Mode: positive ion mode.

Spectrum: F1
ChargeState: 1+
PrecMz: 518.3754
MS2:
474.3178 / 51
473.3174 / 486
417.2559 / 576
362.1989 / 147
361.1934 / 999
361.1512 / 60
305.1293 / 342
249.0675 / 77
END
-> No confident match or formula. RT = 542 s

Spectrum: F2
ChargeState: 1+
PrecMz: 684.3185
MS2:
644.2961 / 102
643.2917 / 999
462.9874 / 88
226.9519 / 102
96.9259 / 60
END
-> Not annotated. RT = 542 s

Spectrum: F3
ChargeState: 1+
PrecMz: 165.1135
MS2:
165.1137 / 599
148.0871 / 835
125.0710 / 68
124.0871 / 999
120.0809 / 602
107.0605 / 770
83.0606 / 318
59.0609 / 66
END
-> The ion is C8H13N4+. Estimated probability 1.00. RT = 543 s.
Assigned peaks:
- 165.1137 = C8H13N4+ precursor
- 148.0871 = C8H10N3+ (loss of NH3)
- 124.0871 = C6H10N3+ (loss of C2H3N)
- 107.0605 = C6H7N2+ (loss of C2H6N2)
- 83.0606 = C4H7N2+ (loss of C4H6N2)
- 59.0609 = C2H7N2+ (loss of C6H6N2)

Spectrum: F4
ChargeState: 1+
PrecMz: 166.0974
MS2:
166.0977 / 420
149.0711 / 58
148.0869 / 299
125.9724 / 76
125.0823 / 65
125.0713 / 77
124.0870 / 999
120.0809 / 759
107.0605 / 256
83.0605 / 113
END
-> Likely formula C8H11N3O ([M+H]+, ion C8H12N3O+). Estimated probability 0.95. RT = 545 s.
Ranked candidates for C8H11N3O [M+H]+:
- N-(2,4-diaminophenyl)acetamide, CC(=O)Nc1ccc(N)cc1N, p=0.11
- not listed, p=0.89
Assigned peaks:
- 166.0977 = C8H12N3O+ precursor
- 149.0711 = C8H9N2O+ (loss of NH3)
- 148.0869 = C8H10N3+ (loss of H2O)
- 125.0713 = C6H9N2O+ (loss of C2H3N)
- 124.0870 = C6H10N3+ (loss of C2H2O)
- 107.0605 = C6H7N2+ (loss of C2H5NO)
- 83.0605 = C4H7N2+ (loss of C4H5NO)

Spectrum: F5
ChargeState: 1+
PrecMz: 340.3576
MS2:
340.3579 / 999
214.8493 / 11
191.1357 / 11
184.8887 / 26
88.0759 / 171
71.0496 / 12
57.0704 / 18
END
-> Likely formula C22H45NO ([M+H]+, ion C22H46NO+). Estimated probability 0.96. RT = 553 s.
Ranked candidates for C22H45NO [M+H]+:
- N-octadecylbutanamide, CCCCCCCCCCCCCCCCCCNC(=O)CCC, p=0.47
- 2-methyl-N-octadecylpropanamide, CCCCCCCCCCCCCCCCCCNC(=O)C(C)C, p=0.04
- not listed, p=0.49
Assigned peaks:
- 340.3579 = C22H46NO+ precursor
- 88.0759 = C4H10NO+
- 71.0496 = C4H7O+
- 57.0704 = C4H9+
